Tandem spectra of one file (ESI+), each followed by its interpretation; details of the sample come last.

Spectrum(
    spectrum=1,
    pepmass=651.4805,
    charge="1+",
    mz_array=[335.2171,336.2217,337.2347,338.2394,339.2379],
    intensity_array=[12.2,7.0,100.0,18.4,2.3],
    annotation=["C18H32NaO4+","","","",""]
)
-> Composition C36H68NaO8+; not identified further. Another ion of the same compound would help confirm this. It comes off at 6.3 min.

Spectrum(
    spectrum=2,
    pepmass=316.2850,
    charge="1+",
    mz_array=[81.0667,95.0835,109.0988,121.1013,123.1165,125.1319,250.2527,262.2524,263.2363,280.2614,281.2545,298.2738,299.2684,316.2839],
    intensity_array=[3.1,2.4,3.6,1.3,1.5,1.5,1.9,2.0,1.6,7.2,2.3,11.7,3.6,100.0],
    annotation=["","","","C9H13+","C9H15+","C9H17+","C17H32N+","C18H32N+","C18H31O+","C18H34NO+","","C18H36NO2+","","C18H38NO3+ precursor"]
)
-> Composition C18H38NO3+; not identified further. It comes off at 6.3 min.

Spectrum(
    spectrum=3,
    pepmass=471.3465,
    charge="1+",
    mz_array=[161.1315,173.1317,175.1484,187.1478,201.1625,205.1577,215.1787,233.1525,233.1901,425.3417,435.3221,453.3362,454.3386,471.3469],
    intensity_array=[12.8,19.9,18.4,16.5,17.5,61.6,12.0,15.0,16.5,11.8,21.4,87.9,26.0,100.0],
    annotation=["C12H17+","C13H17+","C13H19+","C14H19+","C15H21+","C14H21O+","C16H23+","C15H21O2+","C16H25O+","C29H45O2+","","C30H45O3+","","C30H47O4+ precursor"]
)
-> Composition C30H47O4+; not identified further. It comes off at 6.4 min.

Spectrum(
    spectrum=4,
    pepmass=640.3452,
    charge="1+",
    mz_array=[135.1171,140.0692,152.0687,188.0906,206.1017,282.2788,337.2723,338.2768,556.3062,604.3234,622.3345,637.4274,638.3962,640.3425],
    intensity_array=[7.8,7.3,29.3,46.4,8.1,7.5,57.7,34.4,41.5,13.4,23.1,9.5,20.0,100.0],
    annotation=["C10H15+","C7H10NO2+","","C8H14NO4+","C8H16NO5+","C18H36NO+","C21H37O3+","","","C29H51NO10P+","C29H53NO11P+","","","C29H55NO12P+ precursor"]
)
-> Likely formula C29H54NO12P ([M+H]+, ion C29H55NO12P+). Class: Glycerophospholipids. It comes off at 7.1 min.
Possible structures for C29H54NO12P [M+H]+ (probability): 0.44 CCCCCC=CCC=CCCCCCCCC(=O)OCC(O)COP(=O)(O)OCCNCC1(O)OCC(O)C(O)C1O; 0.27 CCCCCC=CCC=CCCCCCCCC(=O)OC(CO)COP(=O)(O)OCCNCC1(O)OCC(O)C(O)C1O; 0.06 Hexosyl LPE 18:2, CCCCCC=CCC=CCCCCCCCC(=O)OC(CO)COP(=O)(O)OCCNC1OC(CO)C(O)C(O)C1O; 0.23 something else

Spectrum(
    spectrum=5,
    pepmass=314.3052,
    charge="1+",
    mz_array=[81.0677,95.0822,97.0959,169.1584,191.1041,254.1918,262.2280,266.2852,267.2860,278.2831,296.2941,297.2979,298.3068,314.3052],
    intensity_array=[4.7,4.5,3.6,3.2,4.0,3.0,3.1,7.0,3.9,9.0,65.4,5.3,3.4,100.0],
    annotation=["","","","C11H21O+","","","","","","C19H36N+","C19H38NO+","","","C19H40NO2+ precursor"]
)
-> Likely formula C19H39NO2 ([M+H]+, ion C19H40NO2+). It comes off at 7.2 min.
Possible structures for C19H39NO2 [M+H]+ (probability): 0.14 2-(methylamino)octadec-4-ene-1,3-diol, CCCCCCCCCCCCCC=CC(O)C(CO)NC; 0.86 something else

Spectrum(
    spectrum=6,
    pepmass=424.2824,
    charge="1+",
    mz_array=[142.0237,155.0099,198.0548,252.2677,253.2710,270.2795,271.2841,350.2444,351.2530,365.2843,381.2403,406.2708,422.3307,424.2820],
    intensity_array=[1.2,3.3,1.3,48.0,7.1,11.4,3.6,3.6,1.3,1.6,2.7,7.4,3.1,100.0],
    annotation=["","C3H8O5P+","","C17H34N+","","C17H36NO+","","C17H37NO4P+","","","","C20H41NO5P+","","C20H43NO6P+ precursor"]
)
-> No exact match. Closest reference: LPE O-16:1 ([M+H]+ 438.2979), shifted by -14.0157 (-CH2). So [M+H]+ of C20H42NO6P. The link is tentative. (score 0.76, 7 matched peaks). It comes off at 7.4 min.

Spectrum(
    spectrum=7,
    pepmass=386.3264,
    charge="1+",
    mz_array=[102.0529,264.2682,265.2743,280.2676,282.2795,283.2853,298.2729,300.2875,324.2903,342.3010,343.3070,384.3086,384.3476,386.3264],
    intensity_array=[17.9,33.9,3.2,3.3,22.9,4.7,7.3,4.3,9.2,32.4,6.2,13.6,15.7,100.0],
    annotation=["","C18H34N+","","","C18H36NO+","","C18H36NO2+","C18H38NO2+","C20H38NO2+","C20H40NO3+","","","","C22H44NO4+ precursor"]
)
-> Composition C22H44NO4+; not identified further. It comes off at 8.0 min.

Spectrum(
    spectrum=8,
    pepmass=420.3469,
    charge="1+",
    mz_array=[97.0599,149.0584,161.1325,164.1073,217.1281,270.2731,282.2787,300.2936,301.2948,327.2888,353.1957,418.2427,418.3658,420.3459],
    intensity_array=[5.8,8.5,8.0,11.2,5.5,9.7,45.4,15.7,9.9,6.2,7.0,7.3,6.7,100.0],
    annotation=["","C9H9O2+","C12H17+","C10H14NO+","","","C18H36NO+","","","C20H39O3+","","","","C26H46NO3+ precursor"]
)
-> Composition C26H46NO3+; not identified further. It comes off at 8.4 min.

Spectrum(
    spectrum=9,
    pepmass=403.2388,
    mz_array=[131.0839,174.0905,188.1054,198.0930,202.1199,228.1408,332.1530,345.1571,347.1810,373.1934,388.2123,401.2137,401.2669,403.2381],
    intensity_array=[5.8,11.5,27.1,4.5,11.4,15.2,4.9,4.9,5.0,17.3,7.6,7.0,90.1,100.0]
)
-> Unknown. It comes off at 9.2 min.

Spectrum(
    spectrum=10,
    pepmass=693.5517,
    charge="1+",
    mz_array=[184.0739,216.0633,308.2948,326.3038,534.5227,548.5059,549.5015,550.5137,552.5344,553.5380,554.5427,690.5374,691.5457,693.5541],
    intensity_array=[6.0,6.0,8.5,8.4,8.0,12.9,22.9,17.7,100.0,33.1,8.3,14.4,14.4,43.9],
    annotation=["","C5H15NO6P+","C20H38NO+","C20H40NO2+","C35H68NO2+","","","","C35H70NO3+","","","","","C37H78N2O7P+ precursor"]
)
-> Composition C37H78N2O7P+; not identified further. It comes off at 11.8 min.

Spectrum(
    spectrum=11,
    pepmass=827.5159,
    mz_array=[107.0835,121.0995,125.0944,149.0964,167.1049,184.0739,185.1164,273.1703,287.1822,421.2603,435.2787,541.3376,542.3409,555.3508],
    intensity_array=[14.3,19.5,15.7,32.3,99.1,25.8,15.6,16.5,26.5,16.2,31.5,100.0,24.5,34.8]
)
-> Not annotated. It comes off at 12.0 min.

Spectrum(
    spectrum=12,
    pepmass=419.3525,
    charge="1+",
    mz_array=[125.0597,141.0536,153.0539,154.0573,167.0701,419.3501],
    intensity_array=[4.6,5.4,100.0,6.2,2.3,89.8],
    annotation=["C7H9O2+","C7H9O3+","C8H9O3+","","","C27H47O3+ precursor"]
)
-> Likely formula C27H46O3 ([M+H]+, ion C27H47O3+). It comes off at 12.5 min.
Possible structures for C27H46O3 [M+H]+ (probability): 0.08 CCCCCCCCCCCCCCCCCCCCC1=CC(=O)C=C(OC)C1=O (in silico); 0.04 COc1c(O)cc(O)cc1CCC(C)CCCC(C)CCCC(C)CCC=C(C)C; 0.88 something else

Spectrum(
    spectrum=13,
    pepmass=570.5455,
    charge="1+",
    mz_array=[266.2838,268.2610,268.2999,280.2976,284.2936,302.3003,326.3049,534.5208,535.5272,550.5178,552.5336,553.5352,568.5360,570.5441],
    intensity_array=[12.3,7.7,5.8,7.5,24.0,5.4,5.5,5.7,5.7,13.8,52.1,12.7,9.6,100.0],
    annotation=["C18H36N+","","C18H38N+","C19H38N+","C18H38NO+","","C20H40NO2+","C35H68NO2+","","","C35H70NO3+","","","C35H72NO4+ precursor"]
)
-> Likely formula C35H71NO4 ([M+H]+, ion C35H72NO4+). It comes off at 13.5 min.

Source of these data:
Organism: Mus musculus
Mass spectrometer: maXis
Preparation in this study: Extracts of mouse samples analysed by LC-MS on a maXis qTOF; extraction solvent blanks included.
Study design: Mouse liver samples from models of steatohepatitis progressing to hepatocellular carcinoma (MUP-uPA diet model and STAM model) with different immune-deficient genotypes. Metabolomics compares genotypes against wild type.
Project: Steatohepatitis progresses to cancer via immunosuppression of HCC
Keywords: HCC, NAFLD, NASH
Repository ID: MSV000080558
